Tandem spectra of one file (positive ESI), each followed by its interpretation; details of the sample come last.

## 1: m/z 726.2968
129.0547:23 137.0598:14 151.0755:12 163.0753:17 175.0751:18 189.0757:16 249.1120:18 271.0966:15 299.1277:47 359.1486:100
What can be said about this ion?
C34H48NO16+; most likely C34H44O16 as [M+NH4]+. No structure assigned. Confidence 1.00. It comes off at 5.5 min.
Fragment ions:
m/z 129.0547 C6H9O3+
m/z 151.0755 C9H11O2+
m/z 163.0753 C10H11O2+
m/z 175.0751 C11H11O2+
m/z 189.0757 C8H13O5+
m/z 249.1120 C14H17O4+
m/z 271.0966 C16H15O4+
m/z 299.1277 C18H19O4+
m/z 359.1486 C20H23O6+

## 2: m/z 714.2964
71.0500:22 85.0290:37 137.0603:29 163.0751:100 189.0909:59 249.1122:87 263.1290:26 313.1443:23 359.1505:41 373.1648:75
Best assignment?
C33H48NO16+; most likely C33H44O16 as [M+NH4]+. No structure assigned. Class: 2-arylbenzofuran flavonoids. Confidence 0.95. It comes off at 5.5 min.
Fragment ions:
m/z 71.0500 C4H7O+
m/z 85.0290 C4H5O2+
m/z 163.0751 C10H11O2+
m/z 189.0909 C12H13O2+
m/z 249.1122 C14H17O4+
m/z 263.1290 C15H19O4+
m/z 313.1443 C19H21O4+
m/z 359.1505 C20H23O6+
m/z 373.1648 C21H25O6+

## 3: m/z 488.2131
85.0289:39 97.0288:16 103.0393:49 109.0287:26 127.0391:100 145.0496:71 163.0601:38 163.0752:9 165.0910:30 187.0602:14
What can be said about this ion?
C22H34NO11+; most likely C22H30O11 as [M+NH4]+. No structure assigned. Class: Saccharolipids. Confidence 0.96. It comes off at 5.5 min.
Possible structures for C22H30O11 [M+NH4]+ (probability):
15% C=CCc1ccc(OC2OC(COC(=O)CC(C)(O)CC(=O)O)C(O)C(O)C2O)c(OC)c1 (in silico)
85% not listed
Fragment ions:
m/z 85.0289 C4H5O2+
m/z 97.0288 C5H5O2+
m/z 103.0393 C4H7O3+
m/z 109.0287 C6H5O2+
m/z 127.0391 C6H7O3+
m/z 145.0496 C6H9O4+
m/z 163.0601 C6H11O5+
m/z 163.0752 C10H11O2+
m/z 165.0910 C10H13O2+
m/z 187.0602 C8H11O5+

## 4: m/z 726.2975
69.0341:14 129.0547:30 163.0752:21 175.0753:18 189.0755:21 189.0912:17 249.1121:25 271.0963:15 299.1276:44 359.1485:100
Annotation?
C34H48NO16+; most likely C34H44O16 as [M+NH4]+. No structure assigned. Confidence 1.00. It comes off at 5.5 min.
Fragment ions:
m/z 69.0341 C4H5O+
m/z 129.0547 C6H9O3+
m/z 163.0752 C10H11O2+
m/z 175.0753 C11H11O2+
m/z 189.0755 C8H13O5+
m/z 189.0912 C12H13O2+
m/z 249.1121 C14H17O4+
m/z 271.0963 C16H15O4+
m/z 299.1276 C18H19O4+
m/z 359.1485 C20H23O6+

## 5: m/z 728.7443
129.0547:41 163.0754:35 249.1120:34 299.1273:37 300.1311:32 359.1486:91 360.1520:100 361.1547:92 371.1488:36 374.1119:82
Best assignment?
No confident match or formula. It comes off at 5.5 min.

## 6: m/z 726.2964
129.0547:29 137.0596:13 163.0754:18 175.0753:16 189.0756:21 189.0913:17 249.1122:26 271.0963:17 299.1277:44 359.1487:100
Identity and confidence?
C34H48NO16+; most likely C34H44O16 as [M+NH4]+. No structure assigned. Confidence 1.00. It comes off at 5.5 min.
Fragment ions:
m/z 129.0547 C6H9O3+
m/z 163.0754 C10H11O2+
m/z 175.0753 C11H11O2+
m/z 189.0756 C8H13O5+
m/z 189.0913 C12H13O2+
m/z 249.1122 C14H17O4+
m/z 271.0963 C16H15O4+
m/z 299.1277 C18H19O4+
m/z 359.1487 C20H23O6+

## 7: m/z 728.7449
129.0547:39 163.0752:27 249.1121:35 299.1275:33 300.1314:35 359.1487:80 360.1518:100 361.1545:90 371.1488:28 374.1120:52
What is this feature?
Not annotated. It comes off at 5.6 min.

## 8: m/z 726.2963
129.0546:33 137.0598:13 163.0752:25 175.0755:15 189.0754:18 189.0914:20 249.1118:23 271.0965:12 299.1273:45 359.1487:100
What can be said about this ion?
C34H48NO16+; most likely C34H44O16 as [M+NH4]+. No structure assigned. Confidence 1.00. It comes off at 5.6 min.
Fragment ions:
m/z 129.0546 C6H9O3+
m/z 163.0752 C10H11O2+
m/z 175.0755 C11H11O2+
m/z 189.0754 C8H13O5+
m/z 189.0914 C12H13O2+
m/z 249.1118 C14H17O4+
m/z 271.0965 C16H15O4+
m/z 299.1273 C18H19O4+
m/z 359.1487 C20H23O6+

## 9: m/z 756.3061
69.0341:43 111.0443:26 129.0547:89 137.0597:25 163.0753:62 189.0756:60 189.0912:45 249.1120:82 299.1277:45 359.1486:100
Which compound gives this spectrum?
C35H50NO17+; most likely C35H46O17 as [M+NH4]+. No structure assigned. Confidence 0.92. It comes off at 5.6 min.
Fragment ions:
m/z 69.0341 C4H5O+
m/z 111.0443 C6H7O2+
m/z 129.0547 C6H9O3+
m/z 163.0753 C10H11O2+
m/z 189.0756 C8H13O5+
m/z 189.0912 C12H13O2+
m/z 249.1120 C14H17O4+
m/z 299.1277 C18H19O4+
m/z 359.1486 C20H23O6+

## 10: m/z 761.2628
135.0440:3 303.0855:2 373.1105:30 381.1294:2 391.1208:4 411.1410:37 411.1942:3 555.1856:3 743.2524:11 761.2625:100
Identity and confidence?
Ion formula C35H46NaO17+; adduct and structure open. Confidence 0.97. It comes off at 5.6 min.
Fragment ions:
m/z 135.0440 C8H7O2+
m/z 373.1105 C14H22NaO10+
m/z 391.1208 C14H24NaO11+
m/z 743.2524 C35H44NaO16+ (loss of H2O)
m/z 761.2625 C35H46NaO17+ precursor

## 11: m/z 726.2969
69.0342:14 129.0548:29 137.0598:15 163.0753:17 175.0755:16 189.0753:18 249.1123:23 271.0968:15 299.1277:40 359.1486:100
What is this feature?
C34H48NO16+; most likely C34H44O16 as [M+NH4]+. No structure assigned. Confidence 1.00. It comes off at 5.6 min.
Fragment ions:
m/z 69.0342 C4H5O+
m/z 129.0548 C6H9O3+
m/z 163.0753 C10H11O2+
m/z 175.0755 C11H11O2+
m/z 189.0753 C8H13O5+
m/z 249.1123 C14H17O4+
m/z 271.0968 C16H15O4+
m/z 299.1277 C18H19O4+
m/z 359.1486 C20H23O6+

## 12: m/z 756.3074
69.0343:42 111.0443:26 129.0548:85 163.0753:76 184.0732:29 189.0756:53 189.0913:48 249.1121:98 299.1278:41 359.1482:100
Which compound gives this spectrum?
C35H50NO17+; most likely C35H46O17 as [M+NH4]+. No structure assigned. Confidence 0.99. It comes off at 5.6 min.
Fragment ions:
m/z 69.0343 C4H5O+
m/z 111.0443 C6H7O2+
m/z 129.0548 C6H9O3+
m/z 163.0753 C10H11O2+
m/z 184.0732 C9H12O4+•
m/z 189.0756 C8H13O5+
m/z 189.0913 C12H13O2+
m/z 249.1121 C14H17O4+
m/z 299.1278 C18H19O4+
m/z 359.1482 C20H23O6+

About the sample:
Sample origin: Illicium verum
MS platform: Orbitrap Fusion
Sample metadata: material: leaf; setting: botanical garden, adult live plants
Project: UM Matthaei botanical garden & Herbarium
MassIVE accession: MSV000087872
